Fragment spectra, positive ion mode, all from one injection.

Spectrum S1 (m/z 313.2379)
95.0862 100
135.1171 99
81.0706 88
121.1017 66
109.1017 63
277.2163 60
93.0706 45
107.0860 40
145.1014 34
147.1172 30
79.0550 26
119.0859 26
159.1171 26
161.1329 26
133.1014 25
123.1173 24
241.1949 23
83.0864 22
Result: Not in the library, but it fragments like Prostaglandin D1 Alcohol (CCCCCC(O)C=CC1C(=O)CC(O)C1CCCCCCCO) offset by -28.0313 = -C2H4. Ion C18H33O4+, neutral C18H32O4. The link is tentative. Elutes at 316 s.
Annotated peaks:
  277.2163 C18H29O2+ loss of 2 H2O
  161.1329 C12H17+
  159.1171 C12H15+
  147.1172 C11H15+
  145.1014 C11H13+
  135.1171 C10H15+
  133.1014 C10H13+
  123.1173 C9H15+
  121.1017 C9H13+
  119.0859 C9H11+
  109.1017 C8H13+
  107.0860 C8H11+
  95.0862 C7H11+
  93.0706 C7H9+
  81.0706 C6H9+
  79.0550 C6H7+

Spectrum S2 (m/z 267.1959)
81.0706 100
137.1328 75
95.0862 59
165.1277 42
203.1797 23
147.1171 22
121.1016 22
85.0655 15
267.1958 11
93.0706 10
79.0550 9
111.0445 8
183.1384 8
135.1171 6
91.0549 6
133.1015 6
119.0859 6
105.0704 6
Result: The ion is C16H27O3+. Estimated probability 0.99. Elutes at 296 s.
Annotated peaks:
  267.1958 C16H27O3+ precursor
  203.1797 C15H23+ loss of CH2O2 + H2O
  183.1384 C11H19O2+ loss of C5H8O
  165.1277 C11H17O+
  147.1171 C11H15+
  137.1328 C10H17+
  135.1171 C10H15+
  133.1015 C10H13+
  121.1016 C9H13+
  119.0859 C9H11+
  111.0445 C6H7O2+
  105.0704 C8H9+
  95.0862 C7H11+
  93.0706 C7H9+
  91.0549 C7H7+
  85.0655 C5H9O+
  81.0706 C6H9+
  79.0550 C6H7+

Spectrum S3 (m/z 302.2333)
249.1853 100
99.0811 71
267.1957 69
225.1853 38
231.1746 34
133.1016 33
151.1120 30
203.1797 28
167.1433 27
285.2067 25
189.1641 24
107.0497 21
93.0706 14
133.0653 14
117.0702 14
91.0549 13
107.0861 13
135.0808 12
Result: Likely formula C16H28O4 ([M+NH4]+, ion C16H32NO4+). Estimated probability 0.93. Elutes at 291 s.
Annotated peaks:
  285.2067 C16H29O4+ loss of NH3
  267.1957 C16H27O3+ loss of H2O + NH3
  249.1853 C16H25O2+ loss of 2 H2O + NH3
  231.1746 C16H23O+ loss of H9NO3
  225.1853 C14H25O2+ loss of C2H7NO2
  203.1797 C15H23+ loss of CH9NO4
  189.1641 C14H21+
  167.1433 C11H19O+
  151.1120 C10H15O+
  135.0808 C9H11O+
  133.1016 C10H13+
  133.0653 C9H9O+
  117.0702 C9H9+
  107.0861 C8H11+
  107.0497 C7H7O+
  99.0811 C6H11O+
  93.0706 C7H9+
  91.0549 C7H7+

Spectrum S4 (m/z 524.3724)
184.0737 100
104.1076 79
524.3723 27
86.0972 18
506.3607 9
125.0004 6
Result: Lipid: LPC 18:0 (C26H54NO7P, [M+H]+). Elutes at 375 s.
Annotated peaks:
  524.3723 C26H55NO7P+ precursor
  506.3607 C26H53NO6P+ loss of H2O
  184.0737 C5H15NO4P+
  125.0004 C2H6O4P+
  104.1076 C5H14NO+
  86.0972 C5H12N+

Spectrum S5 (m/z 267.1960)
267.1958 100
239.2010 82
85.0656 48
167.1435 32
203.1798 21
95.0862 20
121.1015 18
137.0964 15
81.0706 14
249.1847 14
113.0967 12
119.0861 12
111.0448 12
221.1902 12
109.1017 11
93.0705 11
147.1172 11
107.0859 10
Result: The ion is C16H27O3+. Estimated probability 0.95. Elutes at 311 s.
Annotated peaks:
  267.1958 C16H27O3+ precursor
  239.2010 C15H27O2+ loss of CO
  221.1902 C15H25O+ loss of CH2O2
  203.1798 C15H23+ loss of CH2O2 + H2O
  167.1435 C11H19O+
  147.1172 C11H15+
  137.0964 C9H13O+
  121.1015 C9H13+
  119.0861 C9H11+
  113.0967 C7H13O+
  111.0448 C6H7O2+
  109.1017 C8H13+
  107.0859 C8H11+
  95.0862 C7H11+
  93.0705 C7H9+
  85.0656 C5H9O+
  81.0706 C6H9+

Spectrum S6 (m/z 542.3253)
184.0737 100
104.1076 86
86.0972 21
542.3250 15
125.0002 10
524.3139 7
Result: Level 3: LPC 20:5 | C28H48NO7P | [M+H]+. Elutes at 316 s.
Annotated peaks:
  542.3250 C28H49NO7P+ precursor
  524.3139 C28H47NO6P+ loss of H2O
  184.0737 C5H15NO4P+
  125.0002 C2H6O4P+
  104.1076 C5H14NO+
  86.0972 C5H12N+

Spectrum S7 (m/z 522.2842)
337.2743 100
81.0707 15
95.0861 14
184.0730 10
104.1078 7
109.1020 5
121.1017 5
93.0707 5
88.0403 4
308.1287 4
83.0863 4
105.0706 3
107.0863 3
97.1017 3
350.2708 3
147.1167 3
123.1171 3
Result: The ion is C24H45NO9P+. Likely class: Glycerophospholipids. Estimated probability 1.00. Elutes at 405 s.
Annotated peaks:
  337.2743 C21H37O3+
  184.0730 C9H12O4+•
  121.1017 C9H13+
  109.1020 C8H13+
  104.1078 C5H14NO+
  95.0861 C7H11+
  93.0707 C7H9+
  88.0403 C3H6NO2+
  81.0707 C6H9+

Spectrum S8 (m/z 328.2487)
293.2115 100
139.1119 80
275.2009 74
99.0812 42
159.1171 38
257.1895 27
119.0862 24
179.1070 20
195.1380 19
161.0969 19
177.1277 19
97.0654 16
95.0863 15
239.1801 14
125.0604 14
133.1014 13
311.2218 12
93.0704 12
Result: Likely formula C18H30O4 ([M+NH4]+, ion C18H34NO4+). Estimated probability 0.94. Elutes at 328 s.
Annotated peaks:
  311.2218 C18H31O4+ loss of NH3
  293.2115 C18H29O3+ loss of H2O + NH3
  275.2009 C18H27O2+ loss of 2 H2O + NH3
  239.1801 C18H23+ loss of H11NO4
  195.1380 C12H19O2+
  179.1070 C11H15O2+
  177.1277 C12H17O+
  161.0969 C11H13O+
  159.1171 C12H15+
  139.1119 C9H15O+
  133.1014 C10H13+
  125.0604 C7H9O2+
  119.0862 C9H11+
  99.0812 C6H11O+
  97.0654 C6H9O+
  95.0863 C7H11+
  93.0704 C7H9+

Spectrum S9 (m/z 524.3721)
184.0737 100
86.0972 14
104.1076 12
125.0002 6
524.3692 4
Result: LPC 18:0, C26H54NO7P, [M+H]+; lysophosphatidylcholine by its class-specific fragments. The spectrum gives chain length, not branching or attachment site. Elutes at 387 s.
Annotated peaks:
  524.3692 C26H55NO7P+ precursor
  184.0737 C5H15NO4P+
  125.0002 C2H6O4P+
  104.1076 C5H14NO+
  86.0972 C5H12N+

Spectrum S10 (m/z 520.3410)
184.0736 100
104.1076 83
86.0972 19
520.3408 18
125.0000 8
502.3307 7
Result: Lipid: LPC 18:2 (C26H50NO7P, [M+H]+). Elutes at 335 s.
Annotated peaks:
  520.3408 C26H51NO7P+ precursor
  502.3307 C26H49NO6P+ loss of H2O
  184.0736 C5H15NO4P+
  125.0000 C2H6O4P+
  104.1076 C5H14NO+
  86.0972 C5H12N+

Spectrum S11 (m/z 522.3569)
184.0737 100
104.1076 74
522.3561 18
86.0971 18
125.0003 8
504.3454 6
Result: Lipid: LPC 18:1 (C26H52NO7P, [M+H]+). Double-bond position and branching are not determined. Elutes at 365 s.
Annotated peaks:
  522.3561 C26H53NO7P+ precursor
  504.3454 C26H51NO6P+ loss of H2O
  184.0737 C5H15NO4P+
  125.0003 C2H6O4P+
  104.1076 C5H14NO+
  86.0971 C5H12N+

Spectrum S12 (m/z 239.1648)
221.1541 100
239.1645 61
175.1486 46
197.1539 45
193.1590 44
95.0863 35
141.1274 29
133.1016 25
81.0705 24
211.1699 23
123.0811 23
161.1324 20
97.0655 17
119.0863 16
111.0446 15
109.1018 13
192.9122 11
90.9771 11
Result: The ion is C14H23O3+. Estimated probability 1.00. Elutes at 293 s.
Annotated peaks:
  239.1645 C14H23O3+ precursor
  221.1541 C14H21O2+ loss of H2O
  211.1699 C13H23O2+ loss of CO
  197.1539 C12H21O2+ loss of C2H2O
  193.1590 C13H21O+ loss of CH2O2
  175.1486 C13H19+ loss of CH2O2 + H2O
  161.1324 C12H17+ loss of C2H6O3
  141.1274 C9H17O+ loss of C5H6O2
  133.1016 C10H13+
  123.0811 C8H11O+
  119.0863 C9H11+
  111.0446 C6H7O2+
  109.1018 C8H13+
  97.0655 C6H9O+
  95.0863 C7H11+
  81.0705 C6H9+

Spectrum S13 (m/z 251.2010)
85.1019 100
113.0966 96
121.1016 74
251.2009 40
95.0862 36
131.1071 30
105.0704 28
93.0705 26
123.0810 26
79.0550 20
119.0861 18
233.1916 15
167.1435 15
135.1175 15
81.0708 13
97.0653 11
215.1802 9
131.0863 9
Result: The ion is C16H27O2+. Estimated probability 1.00. Elutes at 312 s.
Annotated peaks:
  251.2009 C16H27O2+ precursor
  233.1916 C16H25O+ loss of H2O
  215.1802 C16H23+ loss of 2 H2O
  167.1435 C11H19O+ loss of C5H8O
  135.1175 C10H15+
  131.1071 C7H15O2+
  131.0863 C10H11+
  123.0810 C8H11O+
  121.1016 C9H13+
  119.0861 C9H11+
  113.0966 C7H13O+
  105.0704 C8H9+
  97.0653 C6H9O+
  95.0862 C7H11+
  93.0705 C7H9+
  85.1019 C6H13+
  81.0708 C6H9+
  79.0550 C6H7+

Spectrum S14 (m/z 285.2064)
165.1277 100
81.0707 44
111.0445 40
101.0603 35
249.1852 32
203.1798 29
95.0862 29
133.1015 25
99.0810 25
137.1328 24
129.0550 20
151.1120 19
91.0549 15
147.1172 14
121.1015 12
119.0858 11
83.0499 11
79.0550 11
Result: The ion is C16H29O4+. Estimated probability 0.98. Elutes at 300 s.
Annotated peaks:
  249.1852 C16H25O2+ loss of 2 H2O
  203.1798 C15H23+ loss of CH6O4
  165.1277 C11H17O+
  151.1120 C10H15O+
  147.1172 C11H15+
  137.1328 C10H17+
  133.1015 C10H13+
  129.0550 C6H9O3+
  121.1015 C9H13+
  119.0858 C9H11+
  111.0445 C6H7O2+
  101.0603 C5H9O2+
  99.0810 C6H11O+
  95.0862 C7H11+
  91.0549 C7H7+
  83.0499 C5H7O+
  81.0707 C6H9+
  79.0550 C6H7+

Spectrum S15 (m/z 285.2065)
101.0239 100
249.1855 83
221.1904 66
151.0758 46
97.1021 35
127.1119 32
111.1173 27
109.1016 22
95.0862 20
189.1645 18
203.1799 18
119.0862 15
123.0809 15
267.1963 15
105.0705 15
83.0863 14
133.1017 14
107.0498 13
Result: The ion is C16H29O4+. Estimated probability 1.00. Elutes at 324 s.
Annotated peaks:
  267.1963 C16H27O3+ loss of H2O
  249.1855 C16H25O2+ loss of 2 H2O
  221.1904 C15H25O+ loss of CH2O2 + H2O
  203.1799 C15H23+ loss of CH6O4
  189.1645 C14H21+ loss of C2H8O4
  151.0758 C9H11O2+
  133.1017 C10H13+
  127.1119 C8H15O+
  123.0809 C8H11O+
  119.0862 C9H11+
  111.1173 C8H15+
  109.1016 C8H13+
  107.0498 C7H7O+
  105.0705 C8H9+
  101.0239 C4H5O3+
  97.1021 C7H13+
  95.0862 C7H11+
  83.0863 C6H11+

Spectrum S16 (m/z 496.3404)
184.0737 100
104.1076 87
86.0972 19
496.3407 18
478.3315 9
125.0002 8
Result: LPC 16:0, C24H50NO7P, [M+H]+; lysophosphatidylcholine by its class-specific fragments. Elutes at 351 s.
Annotated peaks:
  496.3407 C24H51NO7P+ precursor
  478.3315 C24H49NO6P+ loss of H2O
  184.0737 C5H15NO4P+
  125.0002 C2H6O4P+
  104.1076 C5H14NO+
  86.0972 C5H12N+

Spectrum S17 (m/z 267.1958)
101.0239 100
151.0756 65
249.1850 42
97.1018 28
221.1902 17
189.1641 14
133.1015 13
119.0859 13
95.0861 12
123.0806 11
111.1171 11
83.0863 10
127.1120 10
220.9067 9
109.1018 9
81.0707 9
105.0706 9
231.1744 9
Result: The ion is C16H27O3+. Estimated probability 0.99. Elutes at 323 s.
Annotated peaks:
  249.1850 C16H25O2+ loss of H2O
  221.1902 C15H25O+ loss of CH2O2
  189.1641 C14H21+ loss of C2H6O3
  151.0756 C9H11O2+
  133.1015 C10H13+
  127.1120 C8H15O+
  123.0806 C8H11O+
  119.0859 C9H11+
  111.1171 C8H15+
  109.1018 C8H13+
  105.0706 C8H9+
  101.0239 C4H5O3+
  97.1018 C7H13+
  95.0861 C7H11+
  83.0863 C6H11+
  81.0707 C6H9+

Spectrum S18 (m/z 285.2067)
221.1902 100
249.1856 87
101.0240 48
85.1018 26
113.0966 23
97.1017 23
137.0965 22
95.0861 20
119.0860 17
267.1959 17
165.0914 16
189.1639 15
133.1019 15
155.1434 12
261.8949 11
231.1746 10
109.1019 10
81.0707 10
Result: The ion is C16H29O4+. Estimated probability 1.00. Elutes at 319 s.
Annotated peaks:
  267.1959 C16H27O3+ loss of H2O
  249.1856 C16H25O2+ loss of 2 H2O
  231.1746 C16H23O+ loss of 3 H2O
  221.1902 C15H25O+ loss of CH2O2 + H2O
  189.1639 C14H21+ loss of C2H8O4
  155.1434 C10H19O+
  137.0965 C9H13O+
  133.1019 C10H13+
  119.0860 C9H11+
  113.0966 C7H13O+
  109.1019 C8H13+
  101.0240 C4H5O3+
  97.1017 C7H13+
  95.0861 C7H11+
  85.1018 C6H13+
  81.0707 C6H9+

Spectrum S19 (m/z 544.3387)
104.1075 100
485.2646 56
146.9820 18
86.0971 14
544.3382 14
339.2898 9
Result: LPC 18:1, C26H52NO7P, [M+Na]+ (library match). (lysophosphatidylcholine). Elutes at 357 s.
Annotated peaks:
  544.3382 C26H52NNaO7P+ precursor
  485.2646 C23H43NaO7P+ loss of C3H9N
  146.9820 C2H5NaO4P+
  104.1075 C5H14NO+
  86.0971 C5H12N+

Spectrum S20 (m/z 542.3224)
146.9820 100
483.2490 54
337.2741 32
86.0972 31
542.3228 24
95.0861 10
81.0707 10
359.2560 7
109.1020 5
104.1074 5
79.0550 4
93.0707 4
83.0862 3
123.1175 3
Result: Likely formula C26H50NO7P ([M+Na]+, ion C26H50NNaO7P+). Likely class: Glycerophospholipids. Estimated probability 0.98. Elutes at 324 s.
Annotated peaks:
  542.3228 C26H50NNaO7P+ precursor
  483.2490 C23H41NaO7P+ loss of C3H9N
  359.2560 C21H36NaO3+
  146.9820 C2H5NaO4P+
  109.1020 C8H13+
  104.1074 C5H14NO+
  95.0861 C7H11+
  86.0972 C5H12N+
  81.0707 C6H9+

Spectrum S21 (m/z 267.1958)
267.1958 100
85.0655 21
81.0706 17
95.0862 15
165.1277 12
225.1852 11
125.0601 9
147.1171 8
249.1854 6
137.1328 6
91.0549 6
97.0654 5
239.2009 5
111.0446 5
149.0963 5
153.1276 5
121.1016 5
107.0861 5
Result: The ion is C16H27O3+. Estimated probability 0.99. Elutes at 301 s.
Annotated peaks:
  267.1958 C16H27O3+ precursor
  249.1854 C16H25O2+ loss of H2O
  239.2009 C15H27O2+ loss of CO
  225.1852 C14H25O2+ loss of C2H2O
  165.1277 C11H17O+
  153.1276 C10H17O+
  149.0963 C10H13O+
  147.1171 C11H15+
  137.1328 C10H17+
  125.0601 C7H9O2+
  121.1016 C9H13+
  111.0446 C6H7O2+
  107.0861 C8H11+
  97.0654 C6H9O+
  95.0862 C7H11+
  91.0549 C7H7+
  85.0655 C5H9O+
  81.0706 C6H9+

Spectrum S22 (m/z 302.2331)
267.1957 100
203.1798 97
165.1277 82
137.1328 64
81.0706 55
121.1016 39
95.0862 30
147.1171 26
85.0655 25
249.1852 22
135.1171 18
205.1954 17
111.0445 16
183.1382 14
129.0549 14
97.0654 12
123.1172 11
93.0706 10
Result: The ion is C16H32NO4+. Estimated probability 0.96. Elutes at 296 s.
Annotated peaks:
  267.1957 C16H27O3+ loss of H2O + NH3
  249.1852 C16H25O2+ loss of 2 H2O + NH3
  205.1954 C15H25+ loss of CH7NO4
  203.1798 C15H23+ loss of CH9NO4
  183.1382 C11H19O2+
  165.1277 C11H17O+
  147.1171 C11H15+
  137.1328 C10H17+
  135.1171 C10H15+
  129.0549 C6H9O3+
  123.1172 C9H15+
  121.1016 C9H13+
  111.0445 C6H7O2+
  97.0654 C6H9O+
  95.0862 C7H11+
  93.0706 C7H9+
  85.0655 C5H9O+
  81.0706 C6H9+

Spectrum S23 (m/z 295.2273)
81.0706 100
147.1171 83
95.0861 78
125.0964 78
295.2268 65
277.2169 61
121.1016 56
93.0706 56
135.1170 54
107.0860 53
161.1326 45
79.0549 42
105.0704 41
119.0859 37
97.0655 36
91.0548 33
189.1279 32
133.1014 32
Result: The ion is C18H31O3+. Estimated probability 1.00. Elutes at 297 s.
Annotated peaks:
  295.2268 C18H31O3+ precursor
  277.2169 C18H29O2+ loss of H2O
  161.1326 C12H17+
  147.1171 C11H15+
  135.1170 C10H15+
  133.1014 C10H13+
  125.0964 C8H13O+
  121.1016 C9H13+
  119.0859 C9H11+
  107.0860 C8H11+
  105.0704 C8H9+
  97.0655 C6H9O+
  95.0861 C7H11+
  93.0706 C7H9+
  91.0548 C7H7+
  81.0706 C6H9+
  79.0549 C6H7+

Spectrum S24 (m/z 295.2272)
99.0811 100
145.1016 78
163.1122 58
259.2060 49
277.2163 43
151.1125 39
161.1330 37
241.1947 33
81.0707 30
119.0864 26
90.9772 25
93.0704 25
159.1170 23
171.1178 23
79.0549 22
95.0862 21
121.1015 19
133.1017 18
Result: The ion is C18H31O3+. Estimated probability 1.00. Elutes at 309 s.
Annotated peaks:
  277.2163 C18H29O2+ loss of H2O
  259.2060 C18H27O+ loss of 2 H2O
  163.1122 C11H15O+
  161.1330 C12H17+
  159.1170 C12H15+
  151.1125 C10H15O+
  145.1016 C11H13+
  133.1017 C10H13+
  121.1015 C9H13+
  119.0864 C9H11+
  99.0811 C6H11O+
  95.0862 C7H11+
  93.0704 C7H9+
  81.0707 C6H9+
  79.0549 C6H7+

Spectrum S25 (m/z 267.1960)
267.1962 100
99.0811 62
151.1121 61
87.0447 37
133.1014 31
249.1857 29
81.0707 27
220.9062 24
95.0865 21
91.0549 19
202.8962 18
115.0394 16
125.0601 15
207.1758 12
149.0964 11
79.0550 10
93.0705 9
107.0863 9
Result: The ion is C16H27O3+. Estimated probability 0.99. Elutes at 306 s.
Annotated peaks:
  267.1962 C16H27O3+ precursor
  249.1857 C16H25O2+ loss of H2O
  207.1758 C14H23O+ loss of C2H4O2
  151.1121 C10H15O+
  149.0964 C10H13O+
  133.1014 C10H13+
  125.0601 C7H9O2+
  115.0394 C5H7O3+
  107.0863 C8H11+
  99.0811 C6H11O+
  95.0865 C7H11+
  93.0705 C7H9+
  91.0549 C7H7+
  87.0447 C4H7O2+
  81.0707 C6H9+
  79.0550 C6H7+

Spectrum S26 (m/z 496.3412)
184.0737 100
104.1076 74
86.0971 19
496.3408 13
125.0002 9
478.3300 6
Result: LPC 16:0, C24H50NO7P, [M+H]+; lysophosphatidylcholine by its class-specific fragments. The spectrum gives chain length, not branching or attachment site. Elutes at 344 s.
Annotated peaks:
  496.3408 C24H51NO7P+ precursor
  478.3300 C24H49NO6P+ loss of H2O
  184.0737 C5H15NO4P+
  125.0002 C2H6O4P+
  104.1076 C5H14NO+
  86.0971 C5H12N+

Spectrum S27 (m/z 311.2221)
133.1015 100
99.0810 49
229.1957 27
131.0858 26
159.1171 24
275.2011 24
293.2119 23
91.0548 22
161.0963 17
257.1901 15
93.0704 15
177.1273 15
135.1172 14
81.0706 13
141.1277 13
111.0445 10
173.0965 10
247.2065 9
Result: The ion is C18H31O4+. Estimated probability 1.00. Elutes at 321 s.
Annotated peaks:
  293.2119 C18H29O3+ loss of H2O
  275.2011 C18H27O2+ loss of 2 H2O
  257.1901 C18H25O+ loss of 3 H2O
  247.2065 C17H27O+ loss of CH2O2 + H2O
  229.1957 C17H25+ loss of CH6O4
  177.1273 C12H17O+
  161.0963 C11H13O+
  159.1171 C12H15+
  141.1277 C9H17O+
  135.1172 C10H15+
  133.1015 C10H13+
  131.0858 C10H11+
  111.0445 C6H7O2+
  99.0810 C6H11O+
  93.0704 C7H9+
  91.0548 C7H7+
  81.0706 C6H9+

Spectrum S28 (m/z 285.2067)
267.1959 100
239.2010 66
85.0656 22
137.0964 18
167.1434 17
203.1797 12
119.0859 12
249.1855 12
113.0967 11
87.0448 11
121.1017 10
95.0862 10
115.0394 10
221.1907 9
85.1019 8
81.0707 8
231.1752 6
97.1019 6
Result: The ion is C16H29O4+. Estimated probability 1.00. Elutes at 311 s.
Annotated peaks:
  267.1959 C16H27O3+ loss of H2O
  249.1855 C16H25O2+ loss of 2 H2O
  239.2010 C15H27O2+ loss of CH2O2
  231.1752 C16H23O+ loss of 3 H2O
  221.1907 C15H25O+ loss of CH2O2 + H2O
  203.1797 C15H23+ loss of CH6O4
  167.1434 C11H19O+
  137.0964 C9H13O+
  121.1017 C9H13+
  119.0859 C9H11+
  115.0394 C5H7O3+
  113.0967 C7H13O+
  97.1019 C7H13+
  95.0862 C7H11+
  87.0448 C4H7O2+
  85.1019 C6H13+
  85.0656 C5H9O+
  81.0707 C6H9+

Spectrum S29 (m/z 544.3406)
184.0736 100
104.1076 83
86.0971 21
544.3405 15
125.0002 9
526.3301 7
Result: [M+H]+ of LPC 20:4, C28H50NO7P (rule-based lipid annotation). Double-bond position and branching are not determined. Elutes at 332 s.
Annotated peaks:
  544.3405 C28H51NO7P+ precursor
  526.3301 C28H49NO6P+ loss of H2O
  184.0736 C5H15NO4P+
  125.0002 C2H6O4P+
  104.1076 C5H14NO+
  86.0971 C5H12N+

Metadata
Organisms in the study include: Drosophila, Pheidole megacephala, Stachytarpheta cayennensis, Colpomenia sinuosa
Instrument: Q Exactive
Extract: methanol-water (4:1)
Material: insect
Method: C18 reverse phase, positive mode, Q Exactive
Latitude and longitude as deposited: 21.64 N, 158.06 W
Project: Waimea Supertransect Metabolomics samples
